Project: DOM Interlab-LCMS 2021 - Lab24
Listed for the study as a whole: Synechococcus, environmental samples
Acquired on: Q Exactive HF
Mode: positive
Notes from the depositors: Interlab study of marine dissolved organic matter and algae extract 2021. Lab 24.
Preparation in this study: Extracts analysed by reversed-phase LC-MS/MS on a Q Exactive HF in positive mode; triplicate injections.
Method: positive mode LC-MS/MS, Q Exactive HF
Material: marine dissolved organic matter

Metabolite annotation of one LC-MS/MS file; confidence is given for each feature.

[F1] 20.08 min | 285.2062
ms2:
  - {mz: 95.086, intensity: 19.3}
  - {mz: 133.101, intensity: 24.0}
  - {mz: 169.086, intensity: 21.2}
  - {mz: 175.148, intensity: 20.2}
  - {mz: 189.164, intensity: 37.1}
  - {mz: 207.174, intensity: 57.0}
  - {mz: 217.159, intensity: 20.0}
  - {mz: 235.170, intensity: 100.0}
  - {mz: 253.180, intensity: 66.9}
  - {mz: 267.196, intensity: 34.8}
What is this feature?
Ion C16H29O4+, likely [M+H]+ of C16H28O4; structure open.
Assigned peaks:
- 267.196 = C16H27O3+ (H2O lost)
- 253.180 = C15H25O3+ (CH4O lost)
- 235.170 = C15H23O2+ (CH6O2 lost)
- 217.159 = C15H21O+ (CH8O3 lost)
- 207.174 = C14H23O+ (C2H6O3 lost)
- 189.164 = C14H21+ (C2H8O4 lost)
- 175.148 = C13H19+ (C3H10O4 lost)
- 169.086 = C9H13O3+ (C7H16O lost)
- 133.101 = C10H13+ (C6H16O4 lost)
- 95.086 = C7H11+ (C9H18O4 lost)

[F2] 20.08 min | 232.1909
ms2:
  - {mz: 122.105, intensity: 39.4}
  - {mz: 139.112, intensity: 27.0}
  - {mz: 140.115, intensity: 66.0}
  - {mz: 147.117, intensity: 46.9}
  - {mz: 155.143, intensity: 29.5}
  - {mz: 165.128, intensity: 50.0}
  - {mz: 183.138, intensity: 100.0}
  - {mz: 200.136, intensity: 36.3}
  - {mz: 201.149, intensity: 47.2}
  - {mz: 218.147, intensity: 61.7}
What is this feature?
Ion C12H26NO3+, likely [M+NH4]+ of C12H22O3; structure open.
Assigned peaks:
- 201.149 = C11H21O3+ (CH5N lost)
- 183.138 = C11H19O2+ (CH7NO lost)
- 165.128 = C11H17O+ (CH9NO2 lost)
- 155.143 = C10H19O+ (C2H7NO2 lost)
- 147.117 = C11H15+ (CH11NO3 lost)
- 139.112 = C9H15O+ (C3H11NO2 lost)

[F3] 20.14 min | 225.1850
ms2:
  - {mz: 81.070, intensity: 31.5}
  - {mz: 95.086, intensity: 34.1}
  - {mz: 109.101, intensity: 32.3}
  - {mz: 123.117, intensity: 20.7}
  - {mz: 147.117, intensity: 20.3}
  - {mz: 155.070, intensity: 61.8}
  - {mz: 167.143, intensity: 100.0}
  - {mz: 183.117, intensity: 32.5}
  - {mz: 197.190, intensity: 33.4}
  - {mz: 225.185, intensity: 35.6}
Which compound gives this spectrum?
Ion formula C14H25O2+; adduct and structure open.
Assigned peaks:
- 225.185 = precursor
- 197.190 = C13H25O+ (CO lost)
- 167.143 = C11H19O+ (C3H6O lost)
- 147.117 = C11H15+ (C3H10O2 lost)
- 123.117 = C9H15+ (C5H10O2 lost)
- 109.101 = C8H13+ (C6H12O2 lost)
- 95.086 = C7H11+ (C7H14O2 lost)
- 81.070 = C6H9+ (C8H16O2 lost)

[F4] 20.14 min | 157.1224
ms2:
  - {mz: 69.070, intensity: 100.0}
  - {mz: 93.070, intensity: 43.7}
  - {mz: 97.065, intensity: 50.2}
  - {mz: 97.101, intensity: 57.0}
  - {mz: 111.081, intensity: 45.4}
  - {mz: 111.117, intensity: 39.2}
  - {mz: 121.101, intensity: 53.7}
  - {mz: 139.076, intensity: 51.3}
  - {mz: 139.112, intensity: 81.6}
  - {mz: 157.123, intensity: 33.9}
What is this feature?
Ion C9H17O2+, likely [M+H]+ of C9H16O2; structure open. Class: Lactones.
Structure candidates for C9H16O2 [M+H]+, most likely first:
- Hept-trans-2-en-1-yl acetate, CCCCC=CCOC(C)=O 0.03
- hex-2-en-1-yl propanoate, CCCC=CCOC(=O)CC 0.03
- Delta-nonalactone, CCCCC1CCCC(=O)O1 0.03
- Allyl hexanoate, C=CCOC(=O)CCCCC 0.03
- none of these 0.88
Assigned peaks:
- 157.123 = precursor
- 139.112 = C9H15O+ (H2O lost)
- 121.101 = C9H13+ (2 H2O lost)
- 111.117 = C8H15+ (CH2O2 lost)
- 111.081 = C7H11O+ (C2H6O lost)
- 97.101 = C7H13+ (C2H4O2 lost)
- 97.065 = C6H9O+ (C3H8O lost)
- 93.070 = C7H9+ (C2H8O2 lost)
- 69.070 = C5H9+ (C4H8O2 lost)

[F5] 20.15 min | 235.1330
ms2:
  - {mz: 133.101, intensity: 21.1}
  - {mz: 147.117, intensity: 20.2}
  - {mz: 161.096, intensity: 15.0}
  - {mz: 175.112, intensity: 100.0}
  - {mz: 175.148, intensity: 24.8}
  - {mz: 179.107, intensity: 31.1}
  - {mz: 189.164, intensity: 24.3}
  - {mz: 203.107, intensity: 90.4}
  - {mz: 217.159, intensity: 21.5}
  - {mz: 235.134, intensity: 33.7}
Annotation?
Ion formula C14H19O3+; adduct and structure open.
Assigned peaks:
- 235.134 = precursor
- 203.107 = C13H15O2+ (CH4O lost)
- 179.107 = C11H15O2+ (C3H4O lost)
- 175.112 = C12H15O+ (C2H4O2 lost)
- 161.096 = C11H13O+ (C3H6O2 lost)
- 147.117 = C11H15+ (C3H4O3 lost)
- 133.101 = C10H13+ (C4H6O3 lost)

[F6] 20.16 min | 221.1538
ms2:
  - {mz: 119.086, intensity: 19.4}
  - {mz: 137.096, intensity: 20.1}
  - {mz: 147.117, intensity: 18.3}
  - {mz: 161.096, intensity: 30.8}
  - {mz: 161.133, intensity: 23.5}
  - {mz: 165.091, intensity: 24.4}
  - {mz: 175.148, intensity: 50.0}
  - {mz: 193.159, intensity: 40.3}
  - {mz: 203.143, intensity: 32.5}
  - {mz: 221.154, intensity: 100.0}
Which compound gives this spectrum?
Ion formula C14H21O2+; adduct and structure open.
Assigned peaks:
- 221.154 = precursor
- 203.143 = C14H19O+ (H2O lost)
- 193.159 = C13H21O+ (CO lost)
- 175.148 = C13H19+ (CH2O2 lost)
- 165.091 = C10H13O2+ (C4H8 lost)
- 161.133 = C12H17+ (C2H4O2 lost)
- 161.096 = C11H13O+ (C3H8O lost)
- 147.117 = C11H15+ (C3H6O2 lost)
- 137.096 = C9H13O+ (C5H8O lost)
- 119.086 = C9H11+ (C5H10O2 lost)

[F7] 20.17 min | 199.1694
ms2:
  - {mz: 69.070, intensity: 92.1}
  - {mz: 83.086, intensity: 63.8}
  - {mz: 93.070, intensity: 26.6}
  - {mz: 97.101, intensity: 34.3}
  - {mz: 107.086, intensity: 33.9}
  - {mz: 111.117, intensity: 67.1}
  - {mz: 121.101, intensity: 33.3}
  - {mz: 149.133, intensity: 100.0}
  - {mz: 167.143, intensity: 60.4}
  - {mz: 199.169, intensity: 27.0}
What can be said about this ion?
Ion formula C12H23O2+; adduct and structure open.
Assigned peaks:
- 199.169 = precursor
- 167.143 = C11H19O+ (CH4O lost)
- 149.133 = C11H17+ (CH6O2 lost)
- 121.101 = C9H13+ (C3H10O2 lost)
- 111.117 = C8H15+ (C4H8O2 lost)
- 107.086 = C8H11+ (C4H12O2 lost)
- 97.101 = C7H13+ (C5H10O2 lost)
- 93.070 = C7H9+ (C5H14O2 lost)
- 83.086 = C6H11+ (C6H12O2 lost)
- 69.070 = C5H9+ (C7H14O2 lost)

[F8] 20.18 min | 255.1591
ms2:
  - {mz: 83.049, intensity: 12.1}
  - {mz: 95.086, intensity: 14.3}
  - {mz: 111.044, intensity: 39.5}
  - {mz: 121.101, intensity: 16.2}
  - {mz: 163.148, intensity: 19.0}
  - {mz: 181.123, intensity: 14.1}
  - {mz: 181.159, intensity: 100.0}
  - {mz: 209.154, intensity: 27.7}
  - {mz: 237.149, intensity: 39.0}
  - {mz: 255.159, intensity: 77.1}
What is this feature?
Ion formula C14H23O4+; adduct and structure open.
Assigned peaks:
- 255.159 = precursor
- 237.149 = C14H21O3+ (H2O lost)
- 209.154 = C13H21O2+ (CH2O2 lost)
- 181.159 = C12H21O+ (C2H2O3 lost)
- 181.123 = C11H17O2+ (C3H6O2 lost)
- 163.148 = C12H19+ (C2H4O4 lost)
- 121.101 = C9H13+ (C5H10O4 lost)
- 111.044 = C6H7O2+ (C8H16O2 lost)
- 95.086 = C7H11+ (C7H12O4 lost)
- 83.049 = C5H7O+ (C9H16O3 lost)
